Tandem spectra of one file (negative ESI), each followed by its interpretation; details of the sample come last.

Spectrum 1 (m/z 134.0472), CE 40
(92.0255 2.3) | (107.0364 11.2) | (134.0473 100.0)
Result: Adenine, Nc1nc[nH]c2ncnc1-2; C5H5N5, [M-H]-. No standard was run. Eluted at 55 s.
Structure candidates for C5H5N5 [M-H]-, most likely first: Adenine, Nc1nc[nH]c2ncnc1-2: 95%; none of these: 5%
Fragment ions: 134.0473 C5H4N5- (precursor); 107.0364 C4H3N4- loss of HCN; 92.0255 C4H2N3- loss of CH2N2

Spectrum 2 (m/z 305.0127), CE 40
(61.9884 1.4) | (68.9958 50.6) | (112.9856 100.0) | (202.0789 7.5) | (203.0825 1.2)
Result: C8H8F3O9-; most likely C6H8O7 as [M+CF3COO]-. No structure assigned. Another ion of the same compound would help confirm this. Eluted at 61 s.
Fragment ions: 112.9856 C2F3O2- loss of C6H8O7; 68.9958 CF3-

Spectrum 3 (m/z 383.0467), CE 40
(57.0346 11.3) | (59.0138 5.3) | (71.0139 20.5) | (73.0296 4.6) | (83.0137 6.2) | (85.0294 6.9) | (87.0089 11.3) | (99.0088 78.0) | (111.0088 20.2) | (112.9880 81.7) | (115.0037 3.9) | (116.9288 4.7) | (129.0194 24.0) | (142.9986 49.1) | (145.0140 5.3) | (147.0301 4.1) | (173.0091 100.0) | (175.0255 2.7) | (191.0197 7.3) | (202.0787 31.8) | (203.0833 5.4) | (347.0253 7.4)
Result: Tentative composition C12H15O14-. Eluted at 56 s.
Structure candidates for C6H8O7 [2M-H]-, most likely first: 5-[(1S)-1,2-dihydroxyethyl]-3,4,5-trihydroxyfuran-2-one, O=C1OC(O)(C(O)CO)C(O)=C1O: 19%; 5-[(1S)-1,2-dihydroxyethyl]-3,3-dihydroxyoxolane-2,4-dione, O=C1OC(C(O)CO)C(=O)C1(O)O: 15%; 1-(hydroxymethyl)ethane-1,1,2-tricarboxylic acid, O=C(O)CC(CO)(C(=O)O)C(=O)O: 5%; none of these: 61%
Fragment ions: 347.0253 C12H11O12- loss of 2 H2O; 191.0197 C6H7O7- loss of C6H8O7; 173.0091 C6H5O6-; 147.0301 C5H7O5-; 145.0140 C5H5O5-; 142.9986 C5H3O5-; 129.0194 C5H5O4-; 112.9880 C4HO4-; 111.0088 C5H3O3-; 99.0088 C4H3O3-; 87.0089 C3H3O3-; 85.0294 C4H5O2-; 83.0137 C4H3O2-; 73.0296 C3H5O2-; 71.0139 C3H3O2-; 59.0138 C2H3O2-; 57.0346 C3H5O-

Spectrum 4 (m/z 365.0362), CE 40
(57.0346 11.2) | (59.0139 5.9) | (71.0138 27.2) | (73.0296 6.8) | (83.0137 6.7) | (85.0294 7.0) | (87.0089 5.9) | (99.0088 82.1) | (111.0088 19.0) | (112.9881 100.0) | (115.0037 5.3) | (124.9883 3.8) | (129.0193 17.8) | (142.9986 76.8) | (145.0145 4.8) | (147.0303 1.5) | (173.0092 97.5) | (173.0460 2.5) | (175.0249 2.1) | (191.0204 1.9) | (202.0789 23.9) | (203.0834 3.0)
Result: Composition C12H13O13-; not identified further. Another ion of the same compound would help confirm this. Eluted at 55 s.
Fragment ions: 173.0092 C6H5O6- loss of C6H8O7; 145.0145 C5H5O5-; 142.9986 C5H3O5-; 129.0193 C5H5O4-; 115.0037 C4H3O4-; 112.9881 C4HO4-; 111.0088 C5H3O3-; 99.0088 C4H3O3-; 87.0089 C3H3O3-; 85.0294 C4H5O2-; 83.0137 C4H3O2-; 73.0296 C3H5O2-; 71.0138 C3H3O2-; 59.0139 C2H3O2-; 57.0346 C3H5O-

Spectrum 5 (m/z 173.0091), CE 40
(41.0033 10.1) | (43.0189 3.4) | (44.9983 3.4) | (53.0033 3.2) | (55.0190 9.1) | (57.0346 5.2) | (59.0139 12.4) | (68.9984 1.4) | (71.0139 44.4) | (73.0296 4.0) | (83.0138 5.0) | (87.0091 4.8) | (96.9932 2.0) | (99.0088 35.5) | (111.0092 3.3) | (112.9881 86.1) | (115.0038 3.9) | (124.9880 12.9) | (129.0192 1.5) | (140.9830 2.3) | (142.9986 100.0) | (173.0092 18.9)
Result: Level 2: Dehydroascorbic acid | C6H6O6 | [M-H]- | O=C1OC(C(O)CO)C(=O)C1=O. Class: Lactones. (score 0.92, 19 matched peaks). Eluted at 64 s.
Fragment ions: 173.0092 C6H5O6- (precursor); 142.9986 C5H3O5- loss of CH2O; 129.0192 C5H5O4- loss of CO2; 115.0038 C4H3O4- loss of C2H2O2; 112.9881 C4HO4- from *C1OC(=O)C(=O)C1=O; 111.0092 C5H3O3- loss of CH2O3; 99.0088 C4H3O3- loss of C2H2O3; 96.9932 C4HO3- loss of C2H4O3; 87.0091 C3H3O3- loss of C3H2O3; 83.0138 C4H3O2- loss of C2H2O4; 73.0296 C3H5O2- loss of C3O4; 71.0139 C3H3O2- loss of C3H2O4; 68.9984 C3HO2- loss of C3H4O4; 59.0139 C2H3O2- acetate or sugar cross-ring ion; 57.0346 C3H5O- loss of C3O5; 55.0190 C3H3O- loss of C3H2O5; 53.0033 C3HO- loss of C3H4O5

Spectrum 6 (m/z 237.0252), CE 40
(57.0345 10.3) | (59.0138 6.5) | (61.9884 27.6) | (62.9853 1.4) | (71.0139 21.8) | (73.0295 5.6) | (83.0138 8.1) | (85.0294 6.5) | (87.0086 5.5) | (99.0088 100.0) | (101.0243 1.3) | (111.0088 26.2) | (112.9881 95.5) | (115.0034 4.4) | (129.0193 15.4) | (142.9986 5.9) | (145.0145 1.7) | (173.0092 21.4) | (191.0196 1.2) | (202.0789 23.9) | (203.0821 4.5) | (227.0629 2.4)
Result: Tentative composition C7H9O9-. Eluted at 55 s.
Fragment ions: 173.0092 C6H5O6- loss of CH2O2 + H2O; 142.9986 C5H3O5- loss of C2H6O4; 129.0193 C5H5O4- loss of C2H4O5; 115.0034 C4H3O4- loss of C3H6O5; 112.9881 C4HO4- loss of C3H8O5; 111.0088 C5H3O3- loss of C2H6O6; 99.0088 C4H3O3- loss of C3H6O6; 87.0086 C3H3O3- loss of C4H6O6; 85.0294 C4H5O2- loss of C3H4O7; 83.0138 C4H3O2- loss of C3H6O7; 73.0295 C3H5O2- loss of C4H4O7; 71.0139 C3H3O2- loss of C4H6O7; 59.0138 C2H3O2- loss of C5H6O7; 57.0345 C3H5O- loss of C4H4O8

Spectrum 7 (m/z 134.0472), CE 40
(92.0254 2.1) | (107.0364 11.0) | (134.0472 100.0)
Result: Adenine, Nc1nc[nH]c2ncnc1-2; C5H5N5, [M-H]-. No standard was run. Eluted at 51 s.
Structure candidates for C5H5N5 [M-H]-, most likely first: Adenine, Nc1nc[nH]c2ncnc1-2: 95%; none of these: 5%
Fragment ions: 134.0472 C5H4N5- (precursor); 107.0364 C4H3N4- loss of HCN; 92.0254 C4H2N3- loss of CH2N2

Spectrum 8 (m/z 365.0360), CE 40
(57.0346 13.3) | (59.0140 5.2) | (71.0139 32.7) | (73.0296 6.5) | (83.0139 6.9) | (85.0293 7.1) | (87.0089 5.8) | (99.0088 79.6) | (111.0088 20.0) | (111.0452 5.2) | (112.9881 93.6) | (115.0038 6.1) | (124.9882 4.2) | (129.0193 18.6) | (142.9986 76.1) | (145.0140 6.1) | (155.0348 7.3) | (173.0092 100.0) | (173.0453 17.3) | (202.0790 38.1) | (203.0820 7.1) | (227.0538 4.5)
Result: Composition C12H13O13-; not identified further. Another ion of the same compound would help confirm this. Eluted at 59 s.
Fragment ions: 173.0453 C7H9O5- loss of C5H4O8; 173.0092 C6H5O6- loss of C6H8O7; 155.0348 C7H7O4-; 145.0140 C5H5O5-; 142.9986 C5H3O5-; 129.0193 C5H5O4-; 115.0038 C4H3O4-; 112.9881 C4HO4-; 111.0452 C6H7O2-; 111.0088 C5H3O3-; 99.0088 C4H3O3-; 87.0089 C3H3O3-; 85.0293 C4H5O2-; 83.0139 C4H3O2-; 73.0296 C3H5O2-; 71.0139 C3H3O2-; 59.0140 C2H3O2-; 57.0346 C3H5O-

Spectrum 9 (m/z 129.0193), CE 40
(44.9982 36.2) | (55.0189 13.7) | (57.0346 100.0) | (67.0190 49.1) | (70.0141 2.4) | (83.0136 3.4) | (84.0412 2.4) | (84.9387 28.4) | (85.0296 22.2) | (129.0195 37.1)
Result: Composition C5H5O4-; not identified further. Eluted at 59 s.
Fragment ions: 129.0195 C5H5O4- (precursor); 85.0296 C4H5O2- loss of CO2; 67.0190 C4H3O- loss of CH2O3; 57.0346 C3H5O- loss of C2O3; 55.0189 C3H3O- loss of C2H2O3; 44.9982 CHO2- loss of C4H4O2

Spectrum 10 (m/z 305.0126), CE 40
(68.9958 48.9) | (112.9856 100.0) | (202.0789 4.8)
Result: C8H8F3O9-; most likely C6H8O7 as [M+CF3COO]-. No structure assigned. Another ion of the same compound would help confirm this. Eluted at 57 s.
Fragment ions: 112.9856 C2F3O2- loss of C6H8O7; 68.9958 CF3-

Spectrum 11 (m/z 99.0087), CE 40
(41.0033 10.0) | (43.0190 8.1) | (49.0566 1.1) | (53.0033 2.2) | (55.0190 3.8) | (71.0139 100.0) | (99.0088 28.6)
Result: Composition C4H3O3-; not identified further. Possibly formed in the source. Eluted at 64 s.
Fragment ions: 99.0088 C4H3O3- (precursor); 71.0139 C3H3O2- loss of CO; 43.0190 C2H3O- loss of C2O2; 41.0033 C2HO- loss of C2H2O2

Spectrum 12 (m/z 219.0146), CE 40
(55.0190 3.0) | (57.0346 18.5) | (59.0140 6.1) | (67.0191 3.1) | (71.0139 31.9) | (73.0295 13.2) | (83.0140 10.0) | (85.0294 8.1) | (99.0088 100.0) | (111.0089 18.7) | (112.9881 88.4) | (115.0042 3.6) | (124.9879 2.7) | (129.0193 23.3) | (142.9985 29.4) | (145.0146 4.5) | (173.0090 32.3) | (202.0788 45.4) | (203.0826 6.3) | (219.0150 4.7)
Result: Composition C7H7O8-; not identified further. Eluted at 64 s.
Fragment ions: 219.0150 C7H7O8- (precursor); 173.0090 C6H5O6- loss of CH2O2; 145.0146 C5H5O5- loss of C2H2O3; 142.9985 C5H3O5- loss of C2H4O3; 129.0193 C5H5O4- loss of C2H2O4; 112.9881 C4HO4- loss of C3H6O4; 111.0089 C5H3O3- loss of C2H4O5; 99.0088 C4H3O3- loss of C3H4O5; 85.0294 C4H5O2- loss of C3H2O6; 83.0140 C4H3O2- loss of C3H4O6; 73.0295 C3H5O2- loss of C4H2O6; 71.0139 C3H3O2- loss of C4H4O6; 59.0140 C2H3O2- loss of C5H4O6; 57.0346 C3H5O- loss of C4H2O7

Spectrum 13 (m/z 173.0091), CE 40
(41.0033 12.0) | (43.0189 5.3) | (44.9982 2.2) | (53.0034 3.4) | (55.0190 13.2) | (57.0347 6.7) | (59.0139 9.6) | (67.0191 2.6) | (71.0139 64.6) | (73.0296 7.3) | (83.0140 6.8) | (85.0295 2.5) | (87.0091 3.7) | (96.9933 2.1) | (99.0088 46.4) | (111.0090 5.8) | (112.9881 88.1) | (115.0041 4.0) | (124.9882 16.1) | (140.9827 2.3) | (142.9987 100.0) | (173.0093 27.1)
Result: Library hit: Dehydroascorbic acid; C6H6O6; [M-H]-; O=C1OC(C(O)CO)C(=O)C1=O. Class: Lactones. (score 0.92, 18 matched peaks) Possibly an in-source product of scan 8. Eluted at 58 s.
Fragment ions: 173.0093 C6H5O6- (precursor); 142.9987 C5H3O5- loss of CH2O; 115.0041 C4H3O4- loss of C2H2O2; 112.9881 C4HO4- from *C1OC(=O)C(=O)C1=O; 111.0090 C5H3O3- loss of CH2O3; 99.0088 C4H3O3- loss of C2H2O3; 96.9933 C4HO3- loss of C2H4O3; 87.0091 C3H3O3- loss of C3H2O3; 85.0295 C4H5O2- loss of C2O4; 83.0140 C4H3O2- loss of C2H2O4; 73.0296 C3H5O2- loss of C3O4; 71.0139 C3H3O2- loss of C3H2O4; 67.0191 C4H3O- loss of C2H2O5; 59.0139 C2H3O2- acetate or sugar cross-ring ion; 57.0347 C3H5O- loss of C3O5; 55.0190 C3H3O- loss of C3H2O5; 53.0034 C3HO- loss of C3H4O5

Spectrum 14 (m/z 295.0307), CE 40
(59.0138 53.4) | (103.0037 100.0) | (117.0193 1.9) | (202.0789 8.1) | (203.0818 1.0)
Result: Formula only (level 4): C9H12O11, [M-H]-. Eluted at 63 s.
Fragment ions: 103.0037 C3H3O4- loss of C6H8O7; 59.0138 C2H3O2-

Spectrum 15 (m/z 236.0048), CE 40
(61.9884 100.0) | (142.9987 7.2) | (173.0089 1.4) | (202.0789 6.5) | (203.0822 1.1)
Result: The ion is best explained as C6H6NO9-. Eluted at 58 s.
Fragment ions: 142.9987 C5H3O5- loss of CH3NO4

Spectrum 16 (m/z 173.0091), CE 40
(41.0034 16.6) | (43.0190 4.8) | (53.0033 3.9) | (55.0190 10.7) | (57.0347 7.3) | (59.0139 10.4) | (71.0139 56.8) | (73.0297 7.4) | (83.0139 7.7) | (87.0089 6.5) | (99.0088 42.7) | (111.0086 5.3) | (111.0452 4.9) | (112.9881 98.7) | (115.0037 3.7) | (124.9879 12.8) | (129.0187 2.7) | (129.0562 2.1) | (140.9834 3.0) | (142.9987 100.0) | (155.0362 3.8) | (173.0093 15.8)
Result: [M-H]- of Dehydroascorbic acid (C6H6O6); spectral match. O=C1OC(C(O)CO)C(=O)C1=O. Class: Organoheterocyclic compounds > Lactones. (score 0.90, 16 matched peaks) Co-elutes with scan 12, which gives this ion as a fragment: possibly formed in the source. Eluted at 61 s.
Fragment ions: 173.0093 C6H5O6- (precursor); 142.9987 C5H3O5- loss of CH2O; 129.0187 C5H5O4- loss of CO2; 115.0037 C4H3O4- loss of C2H2O2; 112.9881 C4HO4- from *C1OC(=O)C(=O)C1=O; 111.0086 C5H3O3- loss of CH2O3; 99.0088 C4H3O3- loss of C2H2O3; 87.0089 C3H3O3- loss of C3H2O3; 83.0139 C4H3O2- loss of C2H2O4; 73.0297 C3H5O2- loss of C3O4; 71.0139 C3H3O2- loss of C3H2O4; 59.0139 C2H3O2- acetate or sugar cross-ring ion; 57.0347 C3H5O- loss of C3O5; 55.0190 C3H3O- loss of C3H2O5; 53.0033 C3HO- loss of C3H4O5

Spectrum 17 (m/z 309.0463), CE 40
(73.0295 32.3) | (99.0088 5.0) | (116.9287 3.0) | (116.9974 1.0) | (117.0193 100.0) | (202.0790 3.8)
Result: C10H13O11-; most likely C10H14O11 as [M-H]-. No structure assigned. Eluted at 59 s.
Fragment ions: 117.0193 C4H5O4- loss of C6H8O7; 99.0088 C4H3O3-; 73.0295 C3H5O2-

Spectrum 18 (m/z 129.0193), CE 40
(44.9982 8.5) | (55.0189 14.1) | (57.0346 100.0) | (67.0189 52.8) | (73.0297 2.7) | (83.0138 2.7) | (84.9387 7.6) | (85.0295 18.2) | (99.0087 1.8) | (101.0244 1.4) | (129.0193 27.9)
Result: Composition C5H5O4-; not identified further. Eluted at 56 s.
Fragment ions: 129.0193 C5H5O4- (precursor); 85.0295 C4H5O2- loss of CO2; 67.0189 C4H3O- loss of CH2O3; 57.0346 C3H5O- loss of C2O3; 55.0189 C3H3O- loss of C2H2O3; 44.9982 CHO2- loss of C4H4O2

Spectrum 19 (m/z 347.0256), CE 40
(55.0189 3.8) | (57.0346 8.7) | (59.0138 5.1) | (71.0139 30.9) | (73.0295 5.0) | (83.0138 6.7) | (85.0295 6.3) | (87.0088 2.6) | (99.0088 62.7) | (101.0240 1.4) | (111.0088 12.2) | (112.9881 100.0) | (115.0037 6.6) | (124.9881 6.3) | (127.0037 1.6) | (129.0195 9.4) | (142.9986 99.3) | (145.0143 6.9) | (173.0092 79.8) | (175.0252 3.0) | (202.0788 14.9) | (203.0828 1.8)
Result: Composition C12H11O12-; not identified further. Eluted at 56 s.
Fragment ions: 173.0092 C6H5O6- loss of C6H6O6; 145.0143 C5H5O5-; 142.9986 C5H3O5-; 129.0195 C5H5O4-; 115.0037 C4H3O4-; 112.9881 C4HO4-; 111.0088 C5H3O3-; 99.0088 C4H3O3-; 85.0295 C4H5O2-; 83.0138 C4H3O2-; 73.0295 C3H5O2-; 71.0139 C3H3O2-; 59.0138 C2H3O2-; 57.0346 C3H5O-

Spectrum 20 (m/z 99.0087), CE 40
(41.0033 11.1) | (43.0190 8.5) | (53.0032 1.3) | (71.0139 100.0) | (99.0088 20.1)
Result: Composition C4H3O3-; not identified further. Possibly formed in the source. Eluted at 58 s.
Fragment ions: 99.0088 C4H3O3- (precursor); 71.0139 C3H3O2- loss of CO; 43.0190 C2H3O- loss of C2O2; 41.0033 C2HO- loss of C2H2O2

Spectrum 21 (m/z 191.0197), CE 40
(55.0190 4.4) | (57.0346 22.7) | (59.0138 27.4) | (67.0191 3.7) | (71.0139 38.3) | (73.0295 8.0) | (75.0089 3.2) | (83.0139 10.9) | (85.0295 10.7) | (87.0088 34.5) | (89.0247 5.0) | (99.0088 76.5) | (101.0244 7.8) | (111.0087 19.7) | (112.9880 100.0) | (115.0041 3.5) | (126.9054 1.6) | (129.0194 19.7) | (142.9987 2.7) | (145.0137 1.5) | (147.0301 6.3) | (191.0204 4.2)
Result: Composition C6H7O7-; not identified further. Eluted at 56 s.
Fragment ions: 191.0204 C6H7O7- (precursor); 147.0301 C5H7O5- loss of CO2; 129.0194 C5H5O4- loss of CH2O3; 112.9880 C4HO4- loss of C2H6O3; 111.0087 C5H3O3- loss of CH4O4; 101.0244 C4H5O3- loss of C2H2O4; 99.0088 C4H3O3- loss of C2H4O4; 89.0247 C3H5O3- loss of C3H2O4; 87.0088 C3H3O3- loss of C3H4O4; 85.0295 C4H5O2- loss of C2H2O5; 83.0139 C4H3O2- loss of C2H4O5; 73.0295 C3H5O2- loss of C3H2O5; 71.0139 C3H3O2- loss of C3H4O5; 59.0138 C2H3O2- loss of C4H4O5; 57.0346 C3H5O- loss of C3H2O6; 55.0190 C3H3O- loss of C3H4O6

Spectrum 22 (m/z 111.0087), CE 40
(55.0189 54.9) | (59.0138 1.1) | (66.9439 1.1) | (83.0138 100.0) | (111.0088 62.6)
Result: C5H3O3-; most likely C5H4O3 as [M-H]-. No structure assigned. Eluted at 57 s.
Structure candidates for C5H4O3 [M-H]-, most likely first: 3-hydroxy-2H-pyran-2-one, O=c1occcc1O: 13%; 2-hydroxyfuran-3-carbaldehyde, O=Cc1ccoc1O: 6%; 5-hydroxyfuran-2-carbaldehyde, O=Cc1ccc(O)o1: 6%; 3-hydroxyfuran-2-carbaldehyde, O=Cc1occc1O: 4%; 5-hydroxycyclopent-3-ene-1,2-dione, O=C1C=CC(O)C1=O (in silico): 4%; none of these: 67%
Fragment ions: 111.0088 C5H3O3- (precursor); 83.0138 C4H3O2- loss of CO; 55.0189 C3H3O- loss of C2O2

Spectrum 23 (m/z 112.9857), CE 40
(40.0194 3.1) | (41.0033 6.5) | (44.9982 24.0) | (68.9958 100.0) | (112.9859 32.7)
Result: Composition C2F3O2-; not identified further. Likely class: Carboxylic acids and derivatives. Possibly formed in the source. Eluted at 64 s.
Fragment ions: 112.9859 C2F3O2- (precursor); 68.9958 CF3- loss of CO2

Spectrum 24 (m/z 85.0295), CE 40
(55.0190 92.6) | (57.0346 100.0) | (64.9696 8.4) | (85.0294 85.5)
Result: C4H5O2-; most likely C4H6O2 as [M-H]-. No structure assigned. Eluted at 55 s.
Structure candidates for C4H6O2 [M-H]-, most likely first: Methacrylic acid, C=C(C)C(=O)O: 41%; cyclobut-2-ene-1,2-diol, OC1=CCC1O: 11%; Cyclopropane carboxylic acid, O=C(O)C1CC1: 7%; none of these: 41%
Fragment ions: 85.0294 C4H5O2- (precursor); 57.0346 C3H5O- loss of CO; 55.0190 C3H3O- loss of CH2O

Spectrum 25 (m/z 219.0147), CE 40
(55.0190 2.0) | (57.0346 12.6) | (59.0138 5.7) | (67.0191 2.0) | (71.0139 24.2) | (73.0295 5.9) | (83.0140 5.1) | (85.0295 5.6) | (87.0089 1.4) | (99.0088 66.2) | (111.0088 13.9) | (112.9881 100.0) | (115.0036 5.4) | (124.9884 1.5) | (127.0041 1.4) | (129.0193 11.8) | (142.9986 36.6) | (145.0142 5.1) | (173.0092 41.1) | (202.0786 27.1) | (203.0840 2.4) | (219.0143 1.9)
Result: Composition C7H7O8-; not identified further. Likely class: Lactones. Eluted at 56 s.
Fragment ions: 219.0143 C7H7O8- (precursor); 173.0092 C6H5O6- loss of CH2O2; 145.0142 C5H5O5- loss of C2H2O3; 142.9986 C5H3O5- loss of C2H4O3; 129.0193 C5H5O4- loss of C2H2O4; 115.0036 C4H3O4- loss of C3H4O4; 112.9881 C4HO4- loss of C3H6O4; 111.0088 C5H3O3- loss of C2H4O5; 99.0088 C4H3O3- loss of C3H4O5; 85.0295 C4H5O2- loss of C3H2O6; 83.0140 C4H3O2- loss of C3H4O6; 73.0295 C3H5O2- loss of C4H2O6; 71.0139 C3H3O2- loss of C4H4O6; 59.0138 C2H3O2- loss of C5H4O6; 57.0346 C3H5O- loss of C4H2O7

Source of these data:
Instrument: Thermo Orbitrap Exploris 240
Run type: pooled QC
Sample: material: Plant; tissue factor: Pooled Sample; treatment factor: No Treatment
Title: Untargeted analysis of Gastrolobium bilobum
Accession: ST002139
